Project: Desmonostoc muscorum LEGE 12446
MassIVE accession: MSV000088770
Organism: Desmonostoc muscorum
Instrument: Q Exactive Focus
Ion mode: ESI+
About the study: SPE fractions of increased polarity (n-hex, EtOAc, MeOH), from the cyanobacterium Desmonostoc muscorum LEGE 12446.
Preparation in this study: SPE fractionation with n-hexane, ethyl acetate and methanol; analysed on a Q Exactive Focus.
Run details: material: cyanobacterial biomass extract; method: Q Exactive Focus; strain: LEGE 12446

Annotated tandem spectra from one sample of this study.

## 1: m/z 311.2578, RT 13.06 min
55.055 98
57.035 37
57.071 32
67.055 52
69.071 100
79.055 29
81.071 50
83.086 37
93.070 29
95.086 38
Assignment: Ion formula C19H35O3+; adduct and structure open. Likely class: Glycerolipids.
Fragment ions: 95.086: C7H11+ | 93.070: C7H9+ | 83.086: C6H11+ | 81.071: C6H9+ | 79.055: C6H7+ | 69.071: C5H9+ | 67.055: C5H7+ | 57.071: C4H9+ | 57.035: C3H5O+ | 55.055: C4H7+

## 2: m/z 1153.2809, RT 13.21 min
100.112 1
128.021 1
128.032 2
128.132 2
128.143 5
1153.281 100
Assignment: Not annotated.

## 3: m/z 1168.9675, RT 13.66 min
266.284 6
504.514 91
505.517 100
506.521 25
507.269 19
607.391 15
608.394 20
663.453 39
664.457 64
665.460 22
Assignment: Unknown.

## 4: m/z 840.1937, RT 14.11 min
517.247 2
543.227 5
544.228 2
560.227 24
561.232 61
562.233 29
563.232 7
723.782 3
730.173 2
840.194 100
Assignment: No confident match or formula.

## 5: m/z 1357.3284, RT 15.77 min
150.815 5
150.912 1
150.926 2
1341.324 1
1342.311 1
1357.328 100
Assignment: Unassigned.

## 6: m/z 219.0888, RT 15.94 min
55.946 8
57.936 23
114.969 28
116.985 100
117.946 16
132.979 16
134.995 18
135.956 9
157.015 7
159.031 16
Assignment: Not annotated.

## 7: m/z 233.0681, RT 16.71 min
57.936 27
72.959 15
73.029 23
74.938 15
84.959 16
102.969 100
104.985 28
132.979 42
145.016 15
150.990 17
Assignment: Unassigned.

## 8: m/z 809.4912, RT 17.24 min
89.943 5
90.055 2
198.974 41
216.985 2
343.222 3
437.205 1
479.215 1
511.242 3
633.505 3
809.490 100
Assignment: No confident match or formula.

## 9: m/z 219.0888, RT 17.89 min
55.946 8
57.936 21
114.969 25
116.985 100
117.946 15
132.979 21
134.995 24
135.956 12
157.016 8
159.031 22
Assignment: No annotation.

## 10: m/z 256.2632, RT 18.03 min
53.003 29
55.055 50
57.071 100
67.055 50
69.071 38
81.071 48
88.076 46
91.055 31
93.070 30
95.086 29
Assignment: Ion formula C16H34NO+; adduct and structure open.
Fragment ions: 95.086: C7H11+ (C9H23NO lost) | 93.070: C7H9+ (C9H25NO lost) | 81.071: C6H9+ (C10H25NO lost) | 69.071: C5H9+ (C11H25NO lost) | 67.055: C5H7+ (C11H27NO lost) | 57.071: C4H9+ (C12H25NO lost) | 55.055: C4H7+

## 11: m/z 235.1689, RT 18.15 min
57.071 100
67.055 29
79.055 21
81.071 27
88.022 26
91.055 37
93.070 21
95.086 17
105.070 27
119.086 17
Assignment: Ion C15H23O2+, likely [M+H]+ of C15H22O2; structure open.
Structure candidates for C15H22O2 [M+H]+, most likely first: 3,5-Ditert-butyl-4-hydroxybenzaldehyde, CC(C)(C)c1cc(C=O)cc(C(C)(C)C)c1O, p=0.15 | 3,5-Di-tert-butylsalicylaldehyde, CC(C)(C)c1cc(C=O)c(O)c(C(C)(C)C)c1, p=0.03 | not listed, p=0.82
Fragment ions: 119.086: C9H11+ (C6H12O2 lost) | 105.070: C8H9+ (C7H14O2 lost) | 95.086: C7H11+ (C8H12O2 lost) | 93.070: C7H9+ (C8H14O2 lost) | 91.055: C7H7+ (C8H16O2 lost) | 81.071: C6H9+ (C9H14O2 lost) | 79.055: C6H7+ (C9H16O2 lost) | 67.055: C5H7+ (C10H16O2 lost) | 57.071: C4H9+ (C11H14O2 lost)

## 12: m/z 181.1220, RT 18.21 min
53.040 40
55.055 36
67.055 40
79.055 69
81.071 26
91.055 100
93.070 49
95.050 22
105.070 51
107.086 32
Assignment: Ion C11H17O2+, likely [M+H]+ of C11H16O2; structure open.
Structure candidates for C11H16O2 [M+H]+, most likely first: Dihydroactinidiolide, CC1(C)CCCC2(C)OC(=O)C=C12, p=0.18 | 5-methyl-6-[(1E,3E)-penta-1,3-dienyl]oxan-2-one, CC=CC=CC1OC(=O)CCC1C, p=0.06 | C=C(C)C1CC(=O)C2(C)OC2(C)C1, p=0.05 | 6,6,8-trimethyl-2-oxabicyclo[3.3.1]non-7-en-3-one, CC1=CC(C)(C)C2CC(=O)OC1C2, p=0.03 | not listed, p=0.68
Fragment ions: 107.086: C8H11+ (C3H6O2 lost) | 105.070: C8H9+ (C3H8O2 lost) | 95.050: C6H7O+ (C5H10O lost) | 93.070: C7H9+ (C4H8O2 lost) | 91.055: C7H7+ (C4H10O2 lost) | 81.071: C6H9+ (C5H8O2 lost) | 79.055: C6H7+ (C5H10O2 lost) | 67.055: C5H7+ (C6H10O2 lost) | 55.055: C4H7+ (C7H10O2 lost) | 53.040: C4H5+ (C7H12O2 lost)

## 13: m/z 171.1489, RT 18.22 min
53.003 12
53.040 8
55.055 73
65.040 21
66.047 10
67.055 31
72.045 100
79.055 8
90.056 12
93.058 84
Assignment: Ion C9H19N2O+, likely [M+H]+ of C9H18N2O; structure open.
Structure candidates for C9H18N2O [M+H]+, most likely first: 3-Cyclohexyl-1,1-dimethylurea, CN(C)C(=O)NC1CCCCC1, p=0.31 | not listed, p=0.69
Fragment ions: 93.058: C6H7N+• | 79.055: C6H7+ (C3H12N2O lost) | 72.045: C3H6NO+ (C6H13N lost) | 67.055: C5H7+ (C4H12N2O lost) | 65.040: C5H5+ (C4H14N2O lost) | 55.055: C4H7+ (C5H12N2O lost) | 53.040: C4H5+ (C5H14N2O lost) | 53.003: C3HO+ (C6H18N2 lost)

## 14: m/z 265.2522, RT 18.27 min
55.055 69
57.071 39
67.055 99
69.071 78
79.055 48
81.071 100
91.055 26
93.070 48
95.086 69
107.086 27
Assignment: Ion formula C18H33O+; adduct and structure open.
Fragment ions: 107.086: C8H11+ (C10H22O lost) | 95.086: C7H11+ (C11H22O lost) | 93.070: C7H9+ (C11H24O lost) | 91.055: C7H7+ (C11H26O lost) | 81.071: C6H9+ (C12H24O lost) | 79.055: C6H7+ (C12H26O lost) | 69.071: C5H9+ (C13H24O lost) | 67.055: C5H7+ (C13H26O lost) | 57.071: C4H9+ | 55.055: C4H7+

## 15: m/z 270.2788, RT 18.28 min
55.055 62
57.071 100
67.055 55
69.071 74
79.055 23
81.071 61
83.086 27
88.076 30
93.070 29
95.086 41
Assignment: Ion formula C17H36NO+; adduct and structure open.
Fragment ions: 95.086: C7H11+ (C10H25NO lost) | 93.070: C7H9+ (C10H27NO lost) | 88.076: C4H10NO+ (C13H26 lost) | 83.086: C6H11+ (C11H25NO lost) | 81.071: C6H9+ (C11H27NO lost) | 79.055: C6H7+ (C11H29NO lost) | 69.071: C5H9+ | 67.055: C5H7+ | 57.071: C4H9+ | 55.055: C4H7+

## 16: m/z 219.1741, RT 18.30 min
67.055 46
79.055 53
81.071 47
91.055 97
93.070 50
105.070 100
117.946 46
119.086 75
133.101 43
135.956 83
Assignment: Ion formula C15H23O+; adduct and structure open.
Fragment ions: 133.101: C10H13+ (C5H10O lost) | 119.086: C9H11+ (C6H12O lost) | 105.070: C8H9+ (C7H14O lost) | 93.070: C7H9+ (C8H14O lost) | 91.055: C7H7+ (C8H16O lost) | 81.071: C6H9+ (C9H14O lost) | 79.055: C6H7+ (C9H16O lost) | 67.055: C5H7+ (C10H16O lost)

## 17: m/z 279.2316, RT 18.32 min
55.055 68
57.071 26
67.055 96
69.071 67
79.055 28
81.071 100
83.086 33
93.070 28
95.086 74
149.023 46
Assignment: Ion formula C18H31O2+; adduct and structure open. Likely class: Fatty Acyls.
Fragment ions: 95.086: C7H11+ (C11H20O2 lost) | 93.070: C7H9+ (C11H22O2 lost) | 83.086: C6H11+ (C12H20O2 lost) | 81.071: C6H9+ (C12H22O2 lost) | 79.055: C6H7+ | 69.071: C5H9+ | 67.055: C5H7+ | 57.071: C4H9+ | 55.055: C4H7+

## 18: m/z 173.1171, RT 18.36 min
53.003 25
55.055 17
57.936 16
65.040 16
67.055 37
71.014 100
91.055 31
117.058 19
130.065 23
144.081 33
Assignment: Ion C9H17O3+, likely [M+H]+ of C9H16O3; structure open.
Fragment ions: 91.055: C7H7+ (C2H10O3 lost) | 71.014: C3H3O2+ (C6H14O lost) | 67.055: C5H7+ (C4H10O3 lost) | 65.040: C5H5+ (C4H12O3 lost) | 55.055: C4H7+ (C5H10O3 lost) | 53.003: C3HO+ (C6H16O2 lost)

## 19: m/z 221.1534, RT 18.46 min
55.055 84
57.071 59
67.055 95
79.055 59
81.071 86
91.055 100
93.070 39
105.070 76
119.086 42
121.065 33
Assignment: Ion formula C14H21O2+; adduct and structure open.
Fragment ions: 121.065: C8H9O+ (C6H12O lost) | 119.086: C9H11+ (C5H10O2 lost) | 105.070: C8H9+ (C6H12O2 lost) | 93.070: C7H9+ (C7H12O2 lost) | 91.055: C7H7+ (C7H14O2 lost) | 81.071: C6H9+ (C8H12O2 lost) | 79.055: C6H7+ (C8H14O2 lost) | 67.055: C5H7+ (C9H14O2 lost) | 57.071: C4H9+ (C10H12O2 lost) | 55.055: C4H7+ (C10H14O2 lost)

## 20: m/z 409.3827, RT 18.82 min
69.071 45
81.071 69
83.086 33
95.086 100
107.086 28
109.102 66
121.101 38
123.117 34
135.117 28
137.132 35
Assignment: Ion formula C30H49+; adduct and structure open.
Fragment ions: 137.132: C10H17+ | 135.117: C10H15+ | 123.117: C9H15+ | 121.101: C9H13+ | 109.102: C8H13+ | 107.086: C8H11+ | 95.086: C7H11+ | 83.086: C6H11+ | 81.071: C6H9+ | 69.071: C5H9+

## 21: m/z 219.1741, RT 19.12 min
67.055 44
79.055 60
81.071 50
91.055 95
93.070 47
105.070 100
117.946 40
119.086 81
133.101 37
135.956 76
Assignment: Ion formula C15H23O+; adduct and structure open. May be an in-source fragment.
Fragment ions: 133.101: C10H13+ (C5H10O lost) | 119.086: C9H11+ (C6H12O lost) | 105.070: C8H9+ (C7H14O lost) | 93.070: C7H9+ (C8H14O lost) | 91.055: C7H7+ (C8H16O lost) | 81.071: C6H9+ (C9H14O lost) | 79.055: C6H7+ (C9H16O lost) | 67.055: C5H7+ (C10H16O lost)

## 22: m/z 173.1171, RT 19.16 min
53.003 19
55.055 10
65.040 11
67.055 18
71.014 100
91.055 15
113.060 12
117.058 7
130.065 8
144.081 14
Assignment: Ion C9H17O3+, likely [M+H]+ of C9H16O3; structure open.
Fragment ions: 113.060: C6H9O2+ (C3H8O lost) | 91.055: C7H7+ (C2H10O3 lost) | 71.014: C3H3O2+ (C6H14O lost) | 67.055: C5H7+ (C4H10O3 lost) | 65.040: C5H5+ (C4H12O3 lost) | 55.055: C4H7+ (C5H10O3 lost) | 53.003: C3HO+ (C6H16O2 lost)

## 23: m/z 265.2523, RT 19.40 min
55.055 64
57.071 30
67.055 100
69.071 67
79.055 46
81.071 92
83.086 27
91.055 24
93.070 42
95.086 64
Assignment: Ion formula C18H33O+; adduct and structure open.
Fragment ions: 95.086: C7H11+ (C11H22O lost) | 93.070: C7H9+ (C11H24O lost) | 91.055: C7H7+ (C11H26O lost) | 83.086: C6H11+ (C12H22O lost) | 81.071: C6H9+ (C12H24O lost) | 79.055: C6H7+ (C12H26O lost) | 69.071: C5H9+ (C13H24O lost) | 67.055: C5H7+ (C13H26O lost) | 57.071: C4H9+ | 55.055: C4H7+
